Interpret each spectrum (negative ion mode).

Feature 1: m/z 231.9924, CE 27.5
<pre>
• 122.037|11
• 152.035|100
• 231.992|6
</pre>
Ion C7H6NO6S-, likely [M-H]- of C7H7NO6S; structure open.
Ranked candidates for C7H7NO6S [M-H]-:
Cc1ccc(OS(=O)(=O)O)c([N+](=O)[O-])c1 (in silico), p=9%
Cc1ccc([N+](=O)[O-])c(OS(=O)(=O)O)c1 (in silico), p=3%
other, p=88%
Peak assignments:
231.992: C7H6NO6S- precursor
152.035: C7H6NO3- (loss of SO3)
122.037: C7H6O2-•

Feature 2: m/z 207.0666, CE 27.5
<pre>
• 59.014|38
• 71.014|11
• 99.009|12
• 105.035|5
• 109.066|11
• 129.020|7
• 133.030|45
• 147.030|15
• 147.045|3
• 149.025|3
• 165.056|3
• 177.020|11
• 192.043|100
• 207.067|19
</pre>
The ion is C11H11O4-.
Peak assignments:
207.067: C11H11O4- precursor
192.043: C10H8O4-•
177.020: C9H5O4- (loss of C2H6)
133.030: C8H5O2- (loss of C3H6O2)
129.020: C5H5O4- (loss of C6H6)
109.066: C7H9O- (loss of C4H2O3)
105.035: C7H5O- (loss of C4H6O3)
99.009: C4H3O3- (loss of C7H8O)
71.014: C3H3O2- (loss of C8H8O2)
59.014: C2H3O2- (loss of C9H8O2)

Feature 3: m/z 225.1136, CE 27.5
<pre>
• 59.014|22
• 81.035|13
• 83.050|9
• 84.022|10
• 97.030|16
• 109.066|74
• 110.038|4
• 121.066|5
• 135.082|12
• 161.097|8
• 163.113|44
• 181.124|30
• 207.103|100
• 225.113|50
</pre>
Ion C12H17O4-, likely [M-H]- of C12H18O4; structure open.
Ranked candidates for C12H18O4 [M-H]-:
7-(2-hydroxy-5-oxocyclopenten-1-yl)heptanoic acid, O=C(O)CCCCCCC1=C(O)CCC1=O, p=16%
6-(2-formyl-5-oxocyclopentyl)hexanoic acid, O=CC1CCC(=O)C1CCCCCC(=O)O, p=7%
7-(4-hydroxy-5-oxocyclopenten-1-yl)heptanoic acid, O=C(O)CCCCCCC1=CCC(O)C1=O, p=3%
other, p=74%
Peak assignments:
225.113: C12H17O4- precursor
207.103: C12H15O3- (loss of H2O)
181.124: C11H17O2- (loss of CO2)
163.113: C11H15O- (loss of CH2O3)
161.097: C11H13O- (loss of CH2O2 + H2O)
135.082: C9H11O- (loss of C3H6O3)
121.066: C8H9O- (loss of C4H8O3)
109.066: C7H9O- (loss of C5H8O3)
97.030: C5H5O2- (loss of C7H12O2)
83.050: C5H7O- (loss of C7H10O3)
81.035: C5H5O- (loss of C7H12O3)
59.014: C2H3O2- (loss of C10H14O2)

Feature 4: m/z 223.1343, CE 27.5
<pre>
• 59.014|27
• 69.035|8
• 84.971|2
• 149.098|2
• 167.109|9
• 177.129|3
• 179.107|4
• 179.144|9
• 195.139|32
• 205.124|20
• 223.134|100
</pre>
The ion is C13H19O3-.
Peak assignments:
223.134: C13H19O3- precursor
205.124: C13H17O2- (loss of H2O)
195.139: C12H19O2- (loss of CO)
179.144: C12H19O- (loss of CO2)
179.107: C11H15O2- (loss of C2H4O)
177.129: C12H17O- (loss of CH2O2)
167.109: C10H15O2- (loss of C3H4O)
149.098: C10H13O- (loss of C3H6O2)
69.035: C4H5O- (loss of C9H14O2)
59.014: C2H3O2- (loss of C11H16O)

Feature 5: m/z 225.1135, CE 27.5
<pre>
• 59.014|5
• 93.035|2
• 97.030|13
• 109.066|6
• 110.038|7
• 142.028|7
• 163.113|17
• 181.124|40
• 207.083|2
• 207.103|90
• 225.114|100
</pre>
Level 3: related to the [M-H]- ion of 5-(4-methyl-5-oxo-2H-furan-3-yl)pentanoic acid, CC1=C(CCCCC(=O)O)COC1=O, with +C2H4 (+28.0313 Da). 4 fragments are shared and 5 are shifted. That gives C12H18O4 ([M-H]-). The link is tentative.
Peak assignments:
225.114: C12H17O4- precursor
207.103: C12H15O3- (loss of H2O)
181.124: C11H17O2- (loss of CO2)
163.113: C11H15O- (loss of CH2O3)
109.066: C7H9O- (loss of C5H8O3)
97.030: C5H5O2- (loss of C7H12O2)
59.014: C2H3O2- (loss of C10H14O2)

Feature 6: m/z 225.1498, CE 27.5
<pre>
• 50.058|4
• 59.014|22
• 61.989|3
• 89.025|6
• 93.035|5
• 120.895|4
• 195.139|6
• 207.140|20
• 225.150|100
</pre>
The ion is C13H21O3-.
Peak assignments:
225.150: C13H21O3- precursor
207.140: C13H19O2- (loss of H2O)
195.139: C12H19O2- (loss of CH2O)
93.035: C6H5O- (loss of C7H16O2)
89.025: C3H5O3- (loss of C10H16)
59.014: C2H3O2- (loss of C11H18O)

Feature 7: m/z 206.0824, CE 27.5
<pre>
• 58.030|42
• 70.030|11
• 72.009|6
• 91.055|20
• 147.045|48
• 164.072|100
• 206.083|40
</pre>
Putatively N-acetylphenylalanine (C11H13NO3, [M-H]-): N(C(C)=O)C(Cc1ccccc1)C(=O)O.
Peak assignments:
206.083: C11H12NO3- precursor
164.072: C9H10NO2- (loss of C2H2O)
147.045: C9H7O2- (piece *C(Cc1ccccc1)C(=O)O)
91.055: C7H7- (piece *Cc1ccccc1)
72.009: C2H2NO2- (loss of C9H10O)
70.030: C3H4NO- (loss of C8H8O2)
58.030: C2H4NO- (loss of C9H8O2)

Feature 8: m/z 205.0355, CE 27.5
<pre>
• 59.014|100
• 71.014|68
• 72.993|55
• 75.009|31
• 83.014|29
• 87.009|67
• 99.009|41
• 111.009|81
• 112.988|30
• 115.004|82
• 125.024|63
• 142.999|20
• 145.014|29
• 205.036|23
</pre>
The ion is C7H9O7-.
Peak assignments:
205.036: C7H9O7- precursor
145.014: C5H5O5- (loss of C2H4O2)
142.999: C5H3O5- (loss of C2H6O2)
125.024: C6H5O3- (loss of CH4O4)
115.004: C4H3O4- (loss of C3H6O3)
112.988: C4HO4- (loss of C3H8O3)
111.009: C5H3O3- (loss of C2H6O4)
99.009: C4H3O3- (loss of C3H6O4)
87.009: C3H3O3- (loss of C4H6O4)
83.014: C4H3O2- (loss of C3H6O5)
75.009: C2H3O3- (loss of C5H6O4)
72.993: C2HO3- (loss of C5H8O4)
71.014: C3H3O2- (loss of C4H6O5)
59.014: C2H3O2- (loss of C5H6O5)

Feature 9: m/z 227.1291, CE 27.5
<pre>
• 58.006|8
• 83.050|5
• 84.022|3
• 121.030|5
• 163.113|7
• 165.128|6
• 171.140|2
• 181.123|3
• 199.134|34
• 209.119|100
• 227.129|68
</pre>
The ion is C12H19O4-.
Peak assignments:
227.129: C12H19O4- precursor
209.119: C12H17O3- (loss of H2O)
199.134: C11H19O3- (loss of CO)
165.128: C11H17O- (loss of CH2O3)
163.113: C11H15O- (loss of CH2O2 + H2O)
121.030: C7H5O2- (loss of C5H14O2)
83.050: C5H7O- (loss of C7H12O3)

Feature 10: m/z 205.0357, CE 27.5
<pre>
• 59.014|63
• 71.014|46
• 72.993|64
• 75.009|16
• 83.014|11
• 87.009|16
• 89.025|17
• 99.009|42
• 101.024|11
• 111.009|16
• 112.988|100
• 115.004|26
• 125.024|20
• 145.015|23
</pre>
The ion is C7H9O7-.
Peak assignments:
145.015: C5H5O5- (loss of C2H4O2)
125.024: C6H5O3- (loss of CH4O4)
115.004: C4H3O4- (loss of C3H6O3)
112.988: C4HO4- (loss of C3H8O3)
111.009: C5H3O3- (loss of C2H6O4)
101.024: C4H5O3- (loss of C3H4O4)
99.009: C4H3O3- (loss of C3H6O4)
89.025: C3H5O3- (loss of C4H4O4)
87.009: C3H3O3- (loss of C4H6O4)
83.014: C4H3O2- (loss of C3H6O5)
75.009: C2H3O3- (loss of C5H6O4)
72.993: C2HO3- (loss of C5H8O4)
71.014: C3H3O2- (loss of C4H6O5)
59.014: C2H3O2- (loss of C5H6O5)

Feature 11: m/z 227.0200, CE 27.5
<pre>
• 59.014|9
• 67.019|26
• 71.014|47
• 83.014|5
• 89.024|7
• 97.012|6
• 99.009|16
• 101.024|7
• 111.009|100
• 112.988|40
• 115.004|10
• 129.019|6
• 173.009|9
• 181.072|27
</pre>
Ion C9H7O7-, likely [M-H]- of C9H8O7; structure open.
Ranked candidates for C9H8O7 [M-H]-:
O=C(O)CC(OC(=O)c1ccco1)C(=O)O (in silico), p=11%
other, p=89%
Peak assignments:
173.009: C6H5O6- (loss of C3H2O)
129.019: C5H5O4- (loss of C4H2O3)
115.004: C4H3O4- (loss of C5H4O3)
112.988: C4HO4- (loss of C5H6O3)
111.009: C5H3O3- (loss of C4H4O4)
99.009: C4H3O3- (loss of C5H4O4)
83.014: C4H3O2- (loss of C5H4O5)
71.014: C3H3O2- (loss of C6H4O5)
67.019: C4H3O- (loss of C5H4O6)
59.014: C2H3O2- (loss of C7H4O5)

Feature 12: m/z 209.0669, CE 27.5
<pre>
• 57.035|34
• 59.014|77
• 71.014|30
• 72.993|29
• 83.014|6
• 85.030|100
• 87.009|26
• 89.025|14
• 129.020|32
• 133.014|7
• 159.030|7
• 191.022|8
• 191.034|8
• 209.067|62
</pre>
Ion C7H13O7-, likely [M-H]- of C7H14O7; structure open.
Ranked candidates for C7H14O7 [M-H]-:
2,4,5,6-tetrahydroxy-3-methoxyhexanoic acid, COC(C(O)C(=O)O)C(O)C(O)CO (in silico), p=12%
COC(CO)C(O)C(O)C(O)C(=O)O (in silico), p=3%
other, p=85%
Peak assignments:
209.067: C7H13O7- precursor
159.030: C6H7O5- (loss of CH6O2)
133.014: C4H5O5- (loss of C3H8O2)
129.020: C5H5O4- (loss of C2H8O3)
89.025: C3H5O3- (loss of C4H8O4)
87.009: C3H3O3- (loss of C4H10O4)
85.030: C4H5O2- (loss of C3H8O5)
83.014: C4H3O2- (loss of C3H10O5)
72.993: C2HO3- (loss of C5H12O4)
71.014: C3H3O2- (loss of C4H10O5)
59.014: C2H3O2- (loss of C5H10O5)
57.035: C3H5O- (loss of C4H8O6)

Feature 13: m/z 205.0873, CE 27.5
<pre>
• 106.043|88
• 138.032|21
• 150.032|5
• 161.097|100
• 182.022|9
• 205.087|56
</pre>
4-hydroxy-3-(3-methylbut-2-enyl)benzoic acid, C12H14O3, [M-H]-, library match (level 2). SMILES CC(C)=CCc1cc(C(=O)O)ccc1O.
Peak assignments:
205.087: C12H13O3- precursor
161.097: C11H13O- (loss of CO2)
138.032: C7H6O3-•
106.043: C7H6O-•

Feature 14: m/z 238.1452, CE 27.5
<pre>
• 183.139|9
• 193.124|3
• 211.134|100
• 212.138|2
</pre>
Ion C13H20NO3-, likely [M-H]- of C13H21NO3; structure open.
Peak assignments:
211.134: C12H19O3- (loss of HCN)
183.139: C11H19O2- (loss of C2HNO)

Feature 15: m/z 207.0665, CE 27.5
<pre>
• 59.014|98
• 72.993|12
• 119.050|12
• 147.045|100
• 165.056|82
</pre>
The ion is C11H11O4-.
Peak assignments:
165.056: C9H9O3- (loss of C2H2O)
147.045: C9H7O2- (loss of C2H4O2)
119.050: C8H7O- (loss of C3H4O3)
72.993: C2HO3- (loss of C9H10O)
59.014: C2H3O2- (loss of C9H8O2)

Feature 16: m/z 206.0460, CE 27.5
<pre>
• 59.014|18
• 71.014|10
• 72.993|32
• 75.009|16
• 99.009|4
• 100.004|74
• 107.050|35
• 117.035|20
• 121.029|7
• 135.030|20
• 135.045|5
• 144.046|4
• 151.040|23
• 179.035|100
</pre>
Ion C10H8NO4-, likely [M-H]- of C10H9NO4; structure open.
Peak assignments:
179.035: C9H7O4- (loss of HCN)
151.040: C8H7O3- (loss of C2HNO)
135.045: C8H7O2- (loss of C2HNO2)
121.029: C7H5O2- (loss of C3H3NO2)
117.035: C8H5O- (loss of C2H3NO3)
107.050: C7H7O- (loss of C3HNO3)
100.004: C3H2NO3- (loss of C7H6O)
75.009: C2H3O3- (loss of C8H5NO)
72.993: C2HO3- (loss of C8H7NO)
71.014: C3H3O2- (loss of C7H5NO2)
59.014: C2H3O2- (loss of C8H5NO2)

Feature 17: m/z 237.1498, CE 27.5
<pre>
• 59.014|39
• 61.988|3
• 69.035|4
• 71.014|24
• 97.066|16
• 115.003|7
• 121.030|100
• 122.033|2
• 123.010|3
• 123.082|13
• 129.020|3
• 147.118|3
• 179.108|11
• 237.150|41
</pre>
Ion C14H21O3-, likely [M-H]- of C14H22O3; structure open.
Peak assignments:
237.150: C14H21O3- precursor
179.108: C11H15O2- (loss of C3H6O)
123.082: C8H11O- (loss of C6H10O2)
121.030: C7H5O2- (loss of C7H16O)
97.066: C6H9O- (loss of C8H12O2)
71.014: C3H3O2- (loss of C11H18O)
69.035: C4H5O- (loss of C10H16O2)
59.014: C2H3O2- (loss of C12H18O)

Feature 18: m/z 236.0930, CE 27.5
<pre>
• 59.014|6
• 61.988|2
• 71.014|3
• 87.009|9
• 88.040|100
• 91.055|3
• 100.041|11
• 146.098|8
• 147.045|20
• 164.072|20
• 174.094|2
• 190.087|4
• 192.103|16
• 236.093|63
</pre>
The ion is C12H14NO4-.
Peak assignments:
236.093: C12H14NO4- precursor
192.103: C11H14NO2- (loss of CO2)
164.072: C9H10NO2- (loss of C3H4O2)
147.045: C9H7O2- (loss of C3H7NO2)
146.098: C10H12N- (loss of C2H2O4)
100.041: C4H6NO2- (loss of C8H8O2)
88.040: C3H6NO2- (loss of C9H8O2)
87.009: C3H3O3- (loss of C9H11NO)
59.014: C2H3O2- (loss of C10H11NO2)

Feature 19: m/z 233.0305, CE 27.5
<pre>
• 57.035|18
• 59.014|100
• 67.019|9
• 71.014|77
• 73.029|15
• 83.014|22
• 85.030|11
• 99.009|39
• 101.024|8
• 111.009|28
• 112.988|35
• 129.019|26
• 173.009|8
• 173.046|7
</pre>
Ion C8H9O8-, likely [M-H]- of C8H10O8; structure open.
Peak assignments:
173.009: C6H5O6- (loss of C2H4O2)
129.019: C5H5O4- (loss of C3H4O4)
112.988: C4HO4- (loss of C4H8O4)
111.009: C5H3O3- (loss of C3H6O5)
101.024: C4H5O3- (loss of C4H4O5)
99.009: C4H3O3- (loss of C4H6O5)
85.030: C4H5O2- (loss of C4H4O6)
83.014: C4H3O2- (loss of C4H6O6)
73.029: C3H5O2- (loss of C5H4O6)
71.014: C3H3O2- (loss of C5H6O6)
67.019: C4H3O- (loss of C4H6O7)
59.014: C2H3O2- (loss of C6H6O6)
57.035: C3H5O- (loss of C5H4O7)

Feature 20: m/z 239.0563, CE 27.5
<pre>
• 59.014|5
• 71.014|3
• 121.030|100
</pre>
Ion C11H11O6-, likely [M-H]- of C11H12O6; structure open.
Ranked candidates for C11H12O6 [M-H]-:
4-(1,3-dihydroxypropan-2-yloxycarbonyl)benzoic acid, O=C(O)c1ccc(C(=O)OC(CO)CO)cc1, p=22%
4-(2,3-dihydroxypropoxycarbonyl)benzoic acid, O=C(O)c1ccc(C(=O)OCC(O)CO)cc1, p=14%
2-(1,3-dihydroxypropan-2-yloxycarbonyl)benzoic acid, O=C(O)c1ccccc1C(=O)OC(CO)CO, p=4%
other, p=60%
Peak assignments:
121.030: C7H5O2- (loss of C4H6O4)
59.014: C2H3O2- (loss of C9H8O4)

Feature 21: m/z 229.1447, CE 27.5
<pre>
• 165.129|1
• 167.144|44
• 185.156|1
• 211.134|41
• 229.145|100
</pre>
Putatively Dodecanedioic acid (C12H22O4, [M-H]-): O=C(O)CCCCCCCCCCC(=O)O In shorthand, FA 12:1;O2. Chain isomers are possible.
Peak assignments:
229.145: C12H21O4- precursor
211.134: C12H19O3- (loss of H2O)
185.156: C11H21O2- (loss of CO2)
167.144: C11H19O- (loss of CH2O3)
165.129: C11H17O- (loss of CH2O2 + H2O)

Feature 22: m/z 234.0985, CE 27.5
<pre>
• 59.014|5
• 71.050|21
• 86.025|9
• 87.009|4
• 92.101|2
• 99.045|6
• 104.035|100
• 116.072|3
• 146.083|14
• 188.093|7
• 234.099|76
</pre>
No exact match. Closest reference: Hopantenic acid, CC(C)(CO)C(O)C(=O)NCCCC(=O)O ([M-H]- 232.1190), shifted by +1.9793 (+O -CH2). (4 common, 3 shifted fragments) Likely C9H17NO6, observed as [M-H]-.
Peak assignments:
234.099: C9H16NO6- precursor
146.083: C6H12NO3- (loss of C3H4O3)
104.035: C3H6NO3- (loss of C6H10O3)
99.045: C5H7O2- (loss of C4H9NO4)
86.025: C3H4NO2- (loss of C6H12O4)
71.050: C4H7O- (loss of C5H9NO5)

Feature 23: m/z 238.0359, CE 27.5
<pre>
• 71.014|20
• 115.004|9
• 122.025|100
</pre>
Ion C10H8NO6-, likely [M-H]- of C10H9NO6; structure open.
Peak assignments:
122.025: C6H4NO2- (loss of C4H4O4)
115.004: C4H3O4- (loss of C6H5NO2)
71.014: C3H3O2- (loss of C7H5NO4)

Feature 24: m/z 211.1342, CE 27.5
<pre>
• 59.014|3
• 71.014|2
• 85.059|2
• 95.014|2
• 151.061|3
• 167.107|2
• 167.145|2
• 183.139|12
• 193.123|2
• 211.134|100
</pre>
Ion C12H19O3-, likely [M-H]- of C12H20O3; structure open.
Peak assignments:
211.134: C12H19O3- precursor
193.123: C12H17O2- (loss of H2O)
183.139: C11H19O2- (loss of CO)
167.145: C11H19O- (loss of CO2)
95.014: C5H3O2- (loss of C7H16O)
71.014: C3H3O2- (loss of C9H16O)
59.014: C2H3O2- (loss of C10H16O)

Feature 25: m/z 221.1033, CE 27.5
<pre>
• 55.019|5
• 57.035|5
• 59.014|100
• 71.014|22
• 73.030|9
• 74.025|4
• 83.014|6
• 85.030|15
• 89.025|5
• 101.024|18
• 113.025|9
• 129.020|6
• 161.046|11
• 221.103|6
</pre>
Ion C9H17O6-, likely [M-H]- of C9H18O6; structure open.
Ranked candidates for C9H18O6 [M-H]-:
2-(hydroxymethyl)-6-propan-2-yloxyoxane-3,4,5-triol, CC(C)OC1OC(CO)C(O)C(O)C1O, p=24%
2-(hydroxymethyl)-6-propoxyoxane-3,4,5-triol, CCCOC1OC(CO)C(O)C(O)C1O, p=10%
other, p=66%
Peak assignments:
221.103: C9H17O6- precursor
161.046: C6H9O5- (loss of C3H8O)
113.025: C5H5O3- (loss of C4H12O3)
101.024: C4H5O3- (loss of C5H12O3)
89.025: C3H5O3- (loss of C6H12O3)
85.030: C4H5O2- (loss of C5H12O4)
83.014: C4H3O2- (loss of C5H14O4)
73.030: C3H5O2- (loss of C6H12O4)
71.014: C3H3O2- (loss of C6H14O4)
59.014: C2H3O2- (loss of C7H14O4)
57.035: C3H5O- (loss of C6H12O5)
55.019: C3H3O- (loss of C6H14O5)

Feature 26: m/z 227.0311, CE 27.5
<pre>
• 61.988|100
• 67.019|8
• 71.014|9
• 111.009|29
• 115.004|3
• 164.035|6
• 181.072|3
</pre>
Tentative composition C8H7N2O6-.
Peak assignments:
111.009: C5H3O3- (loss of C3H4N2O3)
71.014: C3H3O2- (loss of C5H4N2O4)
67.019: C4H3O- (loss of C4H4N2O5)

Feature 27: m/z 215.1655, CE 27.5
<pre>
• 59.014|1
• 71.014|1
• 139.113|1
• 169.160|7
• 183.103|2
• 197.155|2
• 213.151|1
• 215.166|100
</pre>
The ion is C12H23O3-.
Peak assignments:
215.166: C12H23O3- precursor
197.155: C12H21O2- (loss of H2O)
169.160: C11H21O- (loss of CH2O2)
139.113: C9H15O- (loss of C3H8O2)
71.014: C3H3O2- (loss of C9H20O)
59.014: C2H3O2- (loss of C10H20O)

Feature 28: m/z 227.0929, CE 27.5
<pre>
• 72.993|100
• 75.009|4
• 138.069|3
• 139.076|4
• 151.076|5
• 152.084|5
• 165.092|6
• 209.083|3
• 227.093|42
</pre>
Ion C11H15O5-, likely [M-H]- of C11H16O5; structure open.
Ranked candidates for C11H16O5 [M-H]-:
CC1=CC(=O)CC(C)(C)C1(O)C(O)C(=O)O (in silico), p=15%
other, p=85%
Peak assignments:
227.093: C11H15O5- precursor
165.092: C10H13O2- (loss of CH2O3)
151.076: C9H11O2- (loss of C2H4O3)
75.009: C2H3O3- (loss of C9H12O2)
72.993: C2HO3- (loss of C9H14O2)

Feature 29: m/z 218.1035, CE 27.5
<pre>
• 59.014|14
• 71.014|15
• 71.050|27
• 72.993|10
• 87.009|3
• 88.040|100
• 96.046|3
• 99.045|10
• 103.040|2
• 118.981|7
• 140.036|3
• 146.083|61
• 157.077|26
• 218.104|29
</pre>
Putatively pantothenic acid (C9H17NO5, [M-H]-): CC(C)(CO)C(O)C(=O)NCCC(=O)O.
Peak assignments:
218.104: C9H16NO5- precursor
146.083: C6H12NO3- (piece *NC(=O)C(O)C(C)(C)CO)
99.045: C5H7O2- (loss of C4H9NO3)
88.040: C3H6NO2- (loss of C6H10O3)
71.050: C4H7O- (piece *C(C)(C)CO)
71.014: C3H3O2- (loss of C6H13NO3)
59.014: C2H3O2- acetate or sugar cross-ring ion

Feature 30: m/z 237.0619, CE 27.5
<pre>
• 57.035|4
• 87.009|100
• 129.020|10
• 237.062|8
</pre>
The ion is C8H13O8-.
Ranked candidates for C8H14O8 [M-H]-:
3-Deoxy-manno-oct-2-ulosonic acid, O=C(O)C1(O)CC(O)C(O)C(C(O)CO)O1, p=31%
O=C(O)C(=O)CC(O)C(O)C(O)C(O)CO, p=25%
other, p=44%
Peak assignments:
237.062: C8H13O8- precursor
129.020: C5H5O4- (loss of C3H8O4)
87.009: C3H3O3- (loss of C5H10O5)

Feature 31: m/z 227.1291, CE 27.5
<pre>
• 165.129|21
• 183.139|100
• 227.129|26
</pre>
The ion is C12H19O4-. Likely class: Fatty Acyls.
Peak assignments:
227.129: C12H19O4- precursor
183.139: C11H19O2- (loss of CO2)
165.129: C11H17O- (loss of CH2O3)

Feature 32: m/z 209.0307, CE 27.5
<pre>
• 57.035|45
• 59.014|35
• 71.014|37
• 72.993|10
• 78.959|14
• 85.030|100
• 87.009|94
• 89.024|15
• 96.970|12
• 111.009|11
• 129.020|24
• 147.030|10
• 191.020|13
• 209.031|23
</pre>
Ion C6H9O8-, likely [M-H]- of C6H10O8; structure open.
Ranked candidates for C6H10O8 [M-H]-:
2-hydroxy-2-(1,2,3-trihydroxypropyl)propanedioic acid, O=C(O)C(O)(C(=O)O)C(O)C(O)CO, p=8%
O=C(O)C(=O)C(O)C(O)C(O)C(O)O (in silico), p=5%
other, p=87%
Peak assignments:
209.031: C6H9O8- precursor
191.020: C6H7O7- (loss of H2O)
147.030: C5H7O5- (loss of CH2O3)
129.020: C5H5O4- (loss of CH4O4)
111.009: C5H3O3- (loss of CH6O5)
89.024: C3H5O3- (loss of C3H4O5)
87.009: C3H3O3- (loss of C3H6O5)
85.030: C4H5O2- (loss of C2H4O6)
72.993: C2HO3- (loss of C4H8O5)
71.014: C3H3O2- (loss of C3H6O6)
59.014: C2H3O2- (loss of C4H6O6)
57.035: C3H5O- (loss of C3H4O7)

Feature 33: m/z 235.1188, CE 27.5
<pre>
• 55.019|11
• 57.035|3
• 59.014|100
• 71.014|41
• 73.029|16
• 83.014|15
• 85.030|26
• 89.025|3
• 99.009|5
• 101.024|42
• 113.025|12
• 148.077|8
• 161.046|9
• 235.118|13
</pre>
Ion C10H19O6-, likely [M-H]- of C10H20O6; structure open.
Ranked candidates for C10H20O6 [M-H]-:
2-(hydroxymethyl)-6-(2-methylpropoxy)oxane-3,4,5-triol, CC(C)COC1OC(CO)C(O)C(O)C1O, p=8%
Butyl-a-glucopyranoside, CCCCOC1OC(CO)C(O)C(O)C1O, p=5%
2,5-bis(hydroxymethyl)-2-(2-methylpropoxy)oxolane-3,4-diol, CC(C)COC1(CO)OC(CO)C(O)C1O, p=3%
other, p=84%
Peak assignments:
235.118: C10H19O6- precursor
161.046: C6H9O5- (loss of C4H10O)
113.025: C5H5O3- (loss of C5H14O3)
101.024: C4H5O3- (loss of C6H14O3)
99.009: C4H3O3- (loss of C6H16O3)
85.030: C4H5O2- (loss of C6H14O4)
83.014: C4H3O2- (loss of C6H16O4)
73.029: C3H5O2- (loss of C7H14O4)
71.014: C3H3O2- (loss of C7H16O4)
59.014: C2H3O2- (loss of C8H16O4)
55.019: C3H3O- (loss of C7H16O5)

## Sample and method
Species named by the depositors: Prunus persica
Mass spectrometer: Q Exactive
Project: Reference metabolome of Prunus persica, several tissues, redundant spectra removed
